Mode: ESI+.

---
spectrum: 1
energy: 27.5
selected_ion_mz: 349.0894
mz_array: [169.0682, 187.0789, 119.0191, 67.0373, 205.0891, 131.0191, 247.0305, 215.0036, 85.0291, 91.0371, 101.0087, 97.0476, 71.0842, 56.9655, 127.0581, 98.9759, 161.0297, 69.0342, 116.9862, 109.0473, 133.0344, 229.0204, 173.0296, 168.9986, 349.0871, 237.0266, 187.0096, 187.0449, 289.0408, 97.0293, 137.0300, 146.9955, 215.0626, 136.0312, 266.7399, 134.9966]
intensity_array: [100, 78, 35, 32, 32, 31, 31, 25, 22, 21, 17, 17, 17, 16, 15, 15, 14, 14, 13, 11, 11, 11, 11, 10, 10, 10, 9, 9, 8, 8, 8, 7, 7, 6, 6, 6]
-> Not annotated.

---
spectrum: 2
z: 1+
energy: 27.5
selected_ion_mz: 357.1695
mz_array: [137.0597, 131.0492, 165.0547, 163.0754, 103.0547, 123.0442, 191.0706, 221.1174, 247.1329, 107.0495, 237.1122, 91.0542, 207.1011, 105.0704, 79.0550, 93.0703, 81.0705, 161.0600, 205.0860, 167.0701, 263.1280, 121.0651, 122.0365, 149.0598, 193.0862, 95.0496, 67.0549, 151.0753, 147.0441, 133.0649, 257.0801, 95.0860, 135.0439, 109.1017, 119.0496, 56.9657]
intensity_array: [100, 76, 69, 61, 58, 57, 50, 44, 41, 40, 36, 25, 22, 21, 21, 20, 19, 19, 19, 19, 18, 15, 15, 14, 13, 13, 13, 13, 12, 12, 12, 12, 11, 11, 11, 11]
assignment: ["C8H9O2+", "C9H7O+", "C9H9O3+", "C10H11O2+", "C8H7+", "C7H7O2+", "C11H11O3+", "C13H17O3+", "C15H19O3+", "C7H7O+", "C13H17O4+", "C7H7+", "C12H15O3+", "C8H9+", "C6H7+", "C7H9+", "C6H9+", "C10H9O2+", "C12H13O3+", "C9H11O3+", "C15H19O4+ loss of C6H6O", "C8H9O+", "C7H6O2+•", "C9H9O2+", "C11H13O3+", "C6H7O+", "C5H7+", "C9H11O2+", "C9H7O2+", "C9H9O+", null, "C7H11+", "C8H7O2+", "C8H13+", "C8H7O+", null]
-> Composition C21H25O5+; not identified further. (p = 1.00).

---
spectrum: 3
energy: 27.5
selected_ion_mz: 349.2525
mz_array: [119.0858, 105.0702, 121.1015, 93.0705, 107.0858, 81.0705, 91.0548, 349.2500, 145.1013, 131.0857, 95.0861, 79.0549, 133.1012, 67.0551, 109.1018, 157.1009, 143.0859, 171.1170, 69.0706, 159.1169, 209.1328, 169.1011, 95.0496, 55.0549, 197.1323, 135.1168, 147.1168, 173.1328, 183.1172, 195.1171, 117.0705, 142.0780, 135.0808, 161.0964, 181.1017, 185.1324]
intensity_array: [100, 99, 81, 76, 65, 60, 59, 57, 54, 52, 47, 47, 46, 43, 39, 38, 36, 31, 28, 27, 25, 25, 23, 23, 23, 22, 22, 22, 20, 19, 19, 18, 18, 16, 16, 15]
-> Unknown.

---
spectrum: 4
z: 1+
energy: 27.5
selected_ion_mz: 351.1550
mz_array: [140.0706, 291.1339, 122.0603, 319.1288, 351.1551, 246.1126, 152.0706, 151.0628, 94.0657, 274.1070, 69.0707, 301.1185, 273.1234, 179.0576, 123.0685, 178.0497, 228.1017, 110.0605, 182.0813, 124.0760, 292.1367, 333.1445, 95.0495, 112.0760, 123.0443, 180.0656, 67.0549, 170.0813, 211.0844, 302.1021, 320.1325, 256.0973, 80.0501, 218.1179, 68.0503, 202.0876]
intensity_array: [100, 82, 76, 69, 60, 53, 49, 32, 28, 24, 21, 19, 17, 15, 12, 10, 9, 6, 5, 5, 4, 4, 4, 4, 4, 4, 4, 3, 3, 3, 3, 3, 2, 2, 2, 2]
assignment: ["C7H10NO2+", "C15H19N2O4+ loss of C2H4O2", "C7H8NO+", "C16H19N2O5+ loss of CH4O", "C17H23N2O6+ (precursor)", "C14H16NO3+", "C8H10NO2+", "C8H9NO2+•", "C6H8N+", "C15H16NO4+ loss of C2H7NO2", "C5H9+", "C16H17N2O4+ loss of CH6O2", "C15H17N2O3+ loss of C2H6O3", "C9H9NO3+•", "C7H9NO+•", "C9H8NO3+", "C14H14NO2+", "C6H8NO+", "C9H12NO3+", "C7H10NO+", null, "C17H21N2O5+ loss of H2O", null, null, null, null, null, null, null, null, null, null, null, null, null, null]
-> Composition C17H23N2O6+; not identified further. (p = 0.99).

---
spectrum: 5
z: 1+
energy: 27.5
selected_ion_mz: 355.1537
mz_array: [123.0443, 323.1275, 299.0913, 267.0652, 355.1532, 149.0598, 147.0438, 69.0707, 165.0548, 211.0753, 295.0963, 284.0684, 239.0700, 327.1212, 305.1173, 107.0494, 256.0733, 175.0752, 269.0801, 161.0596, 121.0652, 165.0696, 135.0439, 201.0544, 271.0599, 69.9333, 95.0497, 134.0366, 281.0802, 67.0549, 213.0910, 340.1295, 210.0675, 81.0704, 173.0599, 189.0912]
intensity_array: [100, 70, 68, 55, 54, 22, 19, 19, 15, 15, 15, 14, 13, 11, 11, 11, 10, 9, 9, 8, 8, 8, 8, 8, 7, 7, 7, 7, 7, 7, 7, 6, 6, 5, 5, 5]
assignment: ["C7H7O2+", "C20H19O4+ loss of CH4O", "C17H15O5+ loss of C4H8", "C16H11O4+ loss of C5H12O", "C21H23O5+ (precursor)", "C9H9O2+", "C9H7O2+", "C5H9+", "C9H9O3+", "C14H11O2+", "C18H15O4+ loss of C3H8O", "C16H12O5+•", "C15H11O3+", null, "C20H17O3+ loss of CH6O2", "C7H7O+", "C15H12O4+•", "C11H11O2+", null, "C10H9O2+", "C8H9O+", "C13H9+", "C8H7O2+", "C12H9O3+", "C15H11O5+ loss of C6H12", null, "C6H7O+", null, null, "C5H7+", "C14H13O2+", null, null, "C6H9+", "C11H9O2+", "C12H13O2+"]
-> Composition C21H23O5+; not identified further. Likely class: Isoflavonoids. (p = 1.00).

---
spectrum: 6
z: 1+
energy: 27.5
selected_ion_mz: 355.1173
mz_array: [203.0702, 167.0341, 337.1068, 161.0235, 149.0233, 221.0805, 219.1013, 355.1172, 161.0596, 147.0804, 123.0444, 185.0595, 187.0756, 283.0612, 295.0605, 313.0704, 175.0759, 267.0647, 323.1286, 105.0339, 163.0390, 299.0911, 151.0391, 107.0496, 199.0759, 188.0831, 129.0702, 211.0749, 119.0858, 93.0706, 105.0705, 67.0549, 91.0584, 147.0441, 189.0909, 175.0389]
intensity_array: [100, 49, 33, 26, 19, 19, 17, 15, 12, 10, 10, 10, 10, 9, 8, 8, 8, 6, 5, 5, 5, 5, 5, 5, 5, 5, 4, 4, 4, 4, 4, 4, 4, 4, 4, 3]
assignment: ["C12H11O3+", "C8H7O4+", "C20H17O5+ loss of H2O", "C9H5O3+", "C8H5O3+", "C12H13O4+", "C13H15O3+", "C20H19O6+ (precursor)", "C10H9O2+", "C10H11O+", "C7H7O2+", "C12H9O2+", "C12H11O2+", "C16H11O5+ loss of C4H8O", "C17H11O5+ loss of C3H8O", "C17H13O6+ loss of C3H6", "C11H11O2+", "C16H11O4+ loss of C4H8O2", null, "C7H5O+", "C9H7O3+", "C17H15O5+ loss of C3H4O", "C8H7O3+", "C7H7O+", "C13H11O2+", null, "C10H9+", "C14H11O2+", "C9H11+", "C7H9+", null, null, null, null, null, null]
-> Composition C20H19O6+; not identified further. (p = 1.00).

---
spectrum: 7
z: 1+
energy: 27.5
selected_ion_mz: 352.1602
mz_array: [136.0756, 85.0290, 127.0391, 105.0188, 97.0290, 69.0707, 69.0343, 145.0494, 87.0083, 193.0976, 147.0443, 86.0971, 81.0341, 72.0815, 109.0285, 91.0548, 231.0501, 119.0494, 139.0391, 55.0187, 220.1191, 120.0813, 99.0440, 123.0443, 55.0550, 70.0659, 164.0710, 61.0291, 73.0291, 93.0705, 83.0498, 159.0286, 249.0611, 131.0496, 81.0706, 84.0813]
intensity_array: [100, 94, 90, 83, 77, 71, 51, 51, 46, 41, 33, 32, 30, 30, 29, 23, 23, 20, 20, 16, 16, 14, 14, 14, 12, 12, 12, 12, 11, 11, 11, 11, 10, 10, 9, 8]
assignment: [null, "C4H5O2+", "C6H7O3+", "C3H5O4+", "C5H5O2+", "C5H9+", "C4H5O+", "C6H9O4+", "C3H3O3+", null, "C9H7O2+", null, "C5H5O+", null, "C6H5O2+", "C7H7+", null, "C8H7O+", "C7H7O3+", "C3H3O+", "C9H18NO5+", null, "C5H7O2+", "C7H7O2+", "C4H7+", null, "C9H10NO2+", "C2H5O2+", "C3H5O2+", "C7H9+", "C5H7O+", "C6H7O5+", "C9H13O8+", "C9H7O+", "C6H9+", null]
-> Composition C14H26NO9+; not identified further. (p = 1.00).

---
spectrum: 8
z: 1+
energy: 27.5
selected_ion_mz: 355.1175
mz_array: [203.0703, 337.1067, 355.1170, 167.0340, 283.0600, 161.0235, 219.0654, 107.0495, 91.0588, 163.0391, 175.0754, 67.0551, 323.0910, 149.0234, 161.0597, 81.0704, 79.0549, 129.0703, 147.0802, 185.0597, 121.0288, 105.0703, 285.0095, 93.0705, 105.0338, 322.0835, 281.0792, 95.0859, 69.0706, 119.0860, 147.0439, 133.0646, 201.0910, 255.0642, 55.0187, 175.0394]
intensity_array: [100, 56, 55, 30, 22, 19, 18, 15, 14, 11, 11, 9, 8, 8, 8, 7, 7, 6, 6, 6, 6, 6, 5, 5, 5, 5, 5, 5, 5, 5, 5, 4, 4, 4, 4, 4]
assignment: ["C12H11O3+", "C20H17O5+ loss of H2O", "C20H19O6+ (precursor)", "C8H7O4+", "C16H11O5+ loss of C4H8O", "C9H5O3+", "C12H11O4+", "C7H7O+", null, "C9H7O3+", "C11H11O2+", "C5H7+", null, "C8H5O3+", "C10H9O2+", "C6H9+", "C6H7+", "C10H9+", "C10H11O+", "C12H9O2+", "C7H5O2+", "C8H9+", null, "C7H9+", "C7H5O+", null, null, "C7H11+", "C5H9+", "C9H11+", "C9H7O2+", "C9H9O+", "C13H13O2+", null, null, null]
-> Composition C20H19O6+; not identified further. (p = 1.00).

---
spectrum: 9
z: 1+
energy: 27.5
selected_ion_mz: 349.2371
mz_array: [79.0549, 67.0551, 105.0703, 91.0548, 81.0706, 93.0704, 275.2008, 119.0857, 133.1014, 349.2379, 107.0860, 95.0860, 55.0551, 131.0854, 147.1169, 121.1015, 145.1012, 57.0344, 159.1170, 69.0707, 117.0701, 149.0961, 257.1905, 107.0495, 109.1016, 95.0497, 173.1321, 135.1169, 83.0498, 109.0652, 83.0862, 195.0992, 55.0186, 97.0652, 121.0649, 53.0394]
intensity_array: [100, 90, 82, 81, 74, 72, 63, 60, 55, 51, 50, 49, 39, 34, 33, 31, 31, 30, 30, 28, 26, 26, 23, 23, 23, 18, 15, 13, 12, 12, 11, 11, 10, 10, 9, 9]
assignment: ["C6H7+", "C5H7+", "C8H9+", "C7H7+", "C6H9+", "C7H9+", "C18H27O2+ loss of C3H6O2", "C9H11+", "C10H13+", "C21H33O4+ (precursor)", "C8H11+", "C7H11+", "C4H7+", "C10H11+", "C11H15+", "C9H13+", "C11H13+", "C3H5O+", "C12H15+", "C5H9+", "C9H9+", "C10H13O+", "C18H25O+ loss of C3H8O3", "C7H7O+", "C8H13+", "C6H7O+", "C13H17+", "C10H15+", "C5H7O+", "C7H9O+", "C6H11+", null, "C3H3O+", "C6H9O+", "C8H9O+", "C4H5+"]
-> Composition C21H33O4+; not identified further. (p = 1.00).

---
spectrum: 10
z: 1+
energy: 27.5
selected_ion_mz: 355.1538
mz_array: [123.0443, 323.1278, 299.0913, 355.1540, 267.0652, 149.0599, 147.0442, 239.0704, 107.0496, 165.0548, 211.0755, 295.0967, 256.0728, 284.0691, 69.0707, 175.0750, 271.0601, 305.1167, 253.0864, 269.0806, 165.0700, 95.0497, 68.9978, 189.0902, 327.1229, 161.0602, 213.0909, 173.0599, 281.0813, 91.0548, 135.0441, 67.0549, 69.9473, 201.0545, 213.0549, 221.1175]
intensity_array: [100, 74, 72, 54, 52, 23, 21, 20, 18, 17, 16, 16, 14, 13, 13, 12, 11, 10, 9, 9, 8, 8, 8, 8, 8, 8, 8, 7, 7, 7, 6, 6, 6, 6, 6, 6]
assignment: ["C7H7O2+", "C20H19O4+ loss of CH4O", "C17H15O5+ loss of C4H8", "C21H23O5+ (precursor)", "C16H11O4+ loss of C5H12O", "C9H9O2+", "C9H7O2+", "C15H11O3+", "C7H7O+", "C9H9O3+", "C14H11O2+", "C18H15O4+ loss of C3H8O", "C15H12O4+•", "C16H12O5+•", "C5H9+", "C11H11O2+", "C15H11O5+ loss of C6H12", null, "C16H13O3+", "C16H13O4+ loss of C5H10O", "C13H9+", "C6H7O+", "C3HO2+", null, "C19H19O5+ loss of C2H4", "C10H9O2+", "C14H13O2+", "C11H9O2+", "C17H13O4+ loss of C4H10O", "C7H7+", "C8H7O2+", "C5H7+", null, "C12H9O3+", "C13H9O3+", "C13H17O3+"]
-> Composition C21H23O5+; not identified further. (p = 1.00).

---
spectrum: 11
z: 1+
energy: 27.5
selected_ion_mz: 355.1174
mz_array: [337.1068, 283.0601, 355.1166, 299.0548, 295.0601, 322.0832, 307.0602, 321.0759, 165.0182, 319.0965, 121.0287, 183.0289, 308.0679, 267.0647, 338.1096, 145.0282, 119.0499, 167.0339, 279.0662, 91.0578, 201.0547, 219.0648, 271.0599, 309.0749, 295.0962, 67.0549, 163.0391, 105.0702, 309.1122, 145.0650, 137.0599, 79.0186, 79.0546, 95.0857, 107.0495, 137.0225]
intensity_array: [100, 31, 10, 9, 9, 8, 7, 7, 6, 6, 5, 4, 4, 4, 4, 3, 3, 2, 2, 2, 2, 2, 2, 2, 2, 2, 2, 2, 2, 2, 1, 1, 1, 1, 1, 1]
assignment: ["C20H17O5+ loss of H2O", "C16H11O5+ loss of C4H8O", "C20H19O6+ (precursor)", "C16H11O6+ loss of C4H8", "C17H11O5+ loss of C3H8O", null, "C18H11O5+ loss of C2H8O", "C19H13O5+ loss of CH6O", "C8H5O4+", "C20H15O4+ loss of 2 H2O", "C7H5O2+", "C8H7O5+", null, null, null, null, null, null, null, null, null, null, null, null, null, null, null, null, null, null, null, null, null, null, null, null]
-> Composition C20H19O6+; not identified further. (p = 1.00).

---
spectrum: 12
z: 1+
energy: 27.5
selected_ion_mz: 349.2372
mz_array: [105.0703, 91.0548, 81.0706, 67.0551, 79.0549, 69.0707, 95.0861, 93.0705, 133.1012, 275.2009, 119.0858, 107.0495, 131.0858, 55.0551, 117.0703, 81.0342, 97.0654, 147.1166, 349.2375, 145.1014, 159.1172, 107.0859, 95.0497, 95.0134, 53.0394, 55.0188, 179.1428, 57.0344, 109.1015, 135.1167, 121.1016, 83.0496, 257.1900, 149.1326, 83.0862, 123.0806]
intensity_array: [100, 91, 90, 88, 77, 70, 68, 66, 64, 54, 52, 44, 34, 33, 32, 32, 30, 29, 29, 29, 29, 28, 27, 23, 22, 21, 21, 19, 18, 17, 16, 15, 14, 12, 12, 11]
assignment: ["C8H9+", "C7H7+", "C6H9+", "C5H7+", "C6H7+", "C5H9+", "C7H11+", "C7H9+", "C10H13+", "C18H27O2+ loss of C3H6O2", "C9H11+", "C7H7O+", "C10H11+", "C4H7+", "C9H9+", "C5H5O+", "C6H9O+", "C11H15+", "C21H33O4+ (precursor)", "C11H13+", "C12H15+", "C8H11+", "C6H7O+", "C5H3O2+", "C4H5+", "C3H3O+", "C12H19O+", "C3H5O+", "C8H13+", "C10H15+", "C9H13+", "C5H7O+", "C18H25O+ loss of C3H8O3", "C11H17+", "C6H11+", "C8H11O+"]
-> Composition C21H33O4+; not identified further. (p = 1.00).
Possible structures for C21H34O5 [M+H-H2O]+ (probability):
  CCC=CCC1C(=O)C=CC1CCCCCCCC(=O)OCC(O)CO (38%)
  other (62%)

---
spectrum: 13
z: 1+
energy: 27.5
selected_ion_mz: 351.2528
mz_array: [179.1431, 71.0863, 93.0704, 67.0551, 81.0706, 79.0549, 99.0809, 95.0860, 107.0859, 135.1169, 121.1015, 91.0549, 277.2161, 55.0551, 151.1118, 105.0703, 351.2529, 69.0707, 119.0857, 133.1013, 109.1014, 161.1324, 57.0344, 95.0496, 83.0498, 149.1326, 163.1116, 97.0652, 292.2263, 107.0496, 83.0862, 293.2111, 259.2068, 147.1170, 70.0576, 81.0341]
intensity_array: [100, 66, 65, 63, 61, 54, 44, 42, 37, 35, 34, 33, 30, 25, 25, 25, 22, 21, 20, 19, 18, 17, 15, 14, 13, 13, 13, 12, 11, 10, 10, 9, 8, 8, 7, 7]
assignment: ["C12H19O+", "C5H11+", "C7H9+", "C5H7+", "C6H9+", "C6H7+", "C6H11O+", "C7H11+", "C8H11+", "C10H15+", "C9H13+", "C7H7+", "C18H29O2+ loss of C3H6O2", "C4H7+", "C10H15O+", "C8H9+", "C21H35O4+ (precursor)", "C5H9+", "C9H11+", "C10H13+", "C8H13+", "C12H17+", "C3H5O+", "C6H7O+", "C5H7O+", "C11H17+", "C11H15O+", "C6H9O+", null, "C7H7O+", "C6H11+", "C18H29O3+ loss of C3H6O", "C18H27O+ loss of C3H8O3", "C11H15+", null, "C5H5O+"]
-> Composition C21H35O4+; not identified further. (p = 1.00).

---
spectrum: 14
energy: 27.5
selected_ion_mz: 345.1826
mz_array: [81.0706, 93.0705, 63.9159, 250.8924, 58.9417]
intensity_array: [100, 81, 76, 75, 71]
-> Not annotated.

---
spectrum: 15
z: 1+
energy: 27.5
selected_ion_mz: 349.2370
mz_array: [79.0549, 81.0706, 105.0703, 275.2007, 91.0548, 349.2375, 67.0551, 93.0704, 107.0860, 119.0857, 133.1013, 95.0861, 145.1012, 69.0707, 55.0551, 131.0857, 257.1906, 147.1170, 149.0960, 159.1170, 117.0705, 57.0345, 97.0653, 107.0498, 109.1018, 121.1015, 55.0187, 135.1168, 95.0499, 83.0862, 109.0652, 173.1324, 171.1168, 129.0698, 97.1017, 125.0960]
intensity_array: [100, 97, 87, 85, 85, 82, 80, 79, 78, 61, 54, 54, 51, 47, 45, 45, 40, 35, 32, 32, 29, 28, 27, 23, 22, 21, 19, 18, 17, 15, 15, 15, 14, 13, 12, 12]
assignment: ["C6H7+", "C6H9+", "C8H9+", "C18H27O2+ loss of C3H6O2", "C7H7+", "C21H33O4+ (precursor)", "C5H7+", "C7H9+", "C8H11+", "C9H11+", "C10H13+", "C7H11+", "C11H13+", "C5H9+", "C4H7+", "C10H11+", "C18H25O+ loss of C3H8O3", "C11H15+", "C10H13O+", "C12H15+", "C9H9+", "C3H5O+", "C6H9O+", "C7H7O+", "C8H13+", "C9H13+", "C3H3O+", "C10H15+", "C6H7O+", "C6H11+", "C7H9O+", "C13H17+", "C13H15+", "C10H9+", "C7H13+", "C8H13O+"]
-> Composition C21H33O4+; not identified further. (p = 1.00).
Possible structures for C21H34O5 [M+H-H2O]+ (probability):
  CCC=CCC1C(=O)C=CC1CCCCCCCC(=O)OCC(O)CO (38%)
  other (62%)

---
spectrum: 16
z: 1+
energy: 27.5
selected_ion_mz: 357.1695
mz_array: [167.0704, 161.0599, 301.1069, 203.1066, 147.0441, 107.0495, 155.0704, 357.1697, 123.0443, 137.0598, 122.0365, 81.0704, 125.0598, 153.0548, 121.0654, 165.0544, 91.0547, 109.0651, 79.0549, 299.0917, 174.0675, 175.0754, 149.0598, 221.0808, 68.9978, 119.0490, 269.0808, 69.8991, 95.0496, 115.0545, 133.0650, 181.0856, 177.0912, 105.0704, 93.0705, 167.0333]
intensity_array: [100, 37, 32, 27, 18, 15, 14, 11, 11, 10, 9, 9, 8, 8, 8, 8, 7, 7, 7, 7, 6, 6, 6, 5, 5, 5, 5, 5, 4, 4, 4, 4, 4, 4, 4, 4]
assignment: ["C9H11O3+", "C10H9O2+", "C17H17O5+ loss of C4H8", "C13H15O2+", "C9H7O2+", "C7H7O+", "C8H11O3+", "C21H25O5+ (precursor)", "C7H7O2+", "C8H9O2+", null, "C6H9+", "C7H9O2+", "C8H9O3+", "C8H9O+", "C9H9O3+", "C7H7+", "C7H9O+", "C6H7+", "C17H15O5+ loss of C4H10", null, "C11H11O2+", "C9H9O2+", "C12H13O4+", "C3HO2+", "C8H7O+", "C16H13O4+ loss of C5H12O", null, "C6H7O+", "C9H7+", "C9H9O+", "C10H13O3+", null, null, null, null]
-> Composition C21H25O5+; not identified further. (p = 1.00).

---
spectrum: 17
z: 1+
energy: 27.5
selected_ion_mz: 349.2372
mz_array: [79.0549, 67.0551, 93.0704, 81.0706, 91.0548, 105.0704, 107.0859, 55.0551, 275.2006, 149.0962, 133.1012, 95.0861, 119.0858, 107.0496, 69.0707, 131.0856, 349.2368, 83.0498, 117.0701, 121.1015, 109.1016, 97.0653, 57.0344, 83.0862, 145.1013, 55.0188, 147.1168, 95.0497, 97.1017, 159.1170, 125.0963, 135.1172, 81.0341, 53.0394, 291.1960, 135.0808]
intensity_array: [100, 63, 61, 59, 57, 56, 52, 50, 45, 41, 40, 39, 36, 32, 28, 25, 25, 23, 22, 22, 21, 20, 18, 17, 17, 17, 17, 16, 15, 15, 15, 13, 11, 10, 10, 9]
assignment: ["C6H7+", "C5H7+", "C7H9+", "C6H9+", "C7H7+", "C8H9+", "C8H11+", "C4H7+", "C18H27O2+ loss of C3H6O2", "C10H13O+", "C10H13+", "C7H11+", "C9H11+", "C7H7O+", "C5H9+", "C10H11+", "C21H33O4+ (precursor)", "C5H7O+", "C9H9+", "C9H13+", "C8H13+", "C6H9O+", "C3H5O+", "C6H11+", "C11H13+", "C3H3O+", "C11H15+", "C6H7O+", "C7H13+", "C12H15+", "C8H13O+", "C10H15+", "C5H5O+", "C4H5+", "C18H27O3+ loss of C3H6O", "C9H11O+"]
-> Composition C21H33O4+; not identified further. (p = 1.00).
Possible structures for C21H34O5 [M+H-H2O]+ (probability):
  CCC=CCC1C(=O)C=CC1CCCCCCCC(=O)OCC(O)CO (38%)
  other (62%)

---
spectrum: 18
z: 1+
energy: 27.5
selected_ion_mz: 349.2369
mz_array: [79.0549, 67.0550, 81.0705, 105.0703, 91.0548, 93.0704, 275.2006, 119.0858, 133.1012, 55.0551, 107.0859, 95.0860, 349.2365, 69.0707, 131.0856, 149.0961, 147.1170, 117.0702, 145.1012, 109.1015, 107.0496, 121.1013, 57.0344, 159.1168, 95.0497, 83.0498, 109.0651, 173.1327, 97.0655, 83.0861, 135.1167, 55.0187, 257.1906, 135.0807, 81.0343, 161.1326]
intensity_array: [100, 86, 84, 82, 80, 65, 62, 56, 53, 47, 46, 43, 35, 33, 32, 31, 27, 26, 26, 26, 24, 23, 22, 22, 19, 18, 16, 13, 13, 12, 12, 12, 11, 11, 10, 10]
assignment: ["C6H7+", "C5H7+", "C6H9+", "C8H9+", "C7H7+", "C7H9+", "C18H27O2+ loss of C3H6O2", "C9H11+", "C10H13+", "C4H7+", "C8H11+", "C7H11+", "C21H33O4+ (precursor)", "C5H9+", "C10H11+", "C10H13O+", "C11H15+", "C9H9+", "C11H13+", "C8H13+", "C7H7O+", "C9H13+", "C3H5O+", "C12H15+", "C6H7O+", "C5H7O+", "C7H9O+", "C13H17+", "C6H9O+", "C6H11+", "C10H15+", "C3H3O+", "C18H25O+ loss of C3H8O3", "C9H11O+", "C5H5O+", "C12H17+"]
-> Composition C21H33O4+; not identified further. (p = 1.00).
Possible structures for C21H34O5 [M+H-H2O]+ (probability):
  CCC=CCC1C(=O)C=CC1CCCCCCCC(=O)OCC(O)CO (38%)
  other (62%)

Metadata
Organism listed for the study: Artocarpus heterophyllus
Acquired on: Q Exactive
Study: Reference metabolome of Artocarpus heterophyllus, several tissues, redundant spectra removed
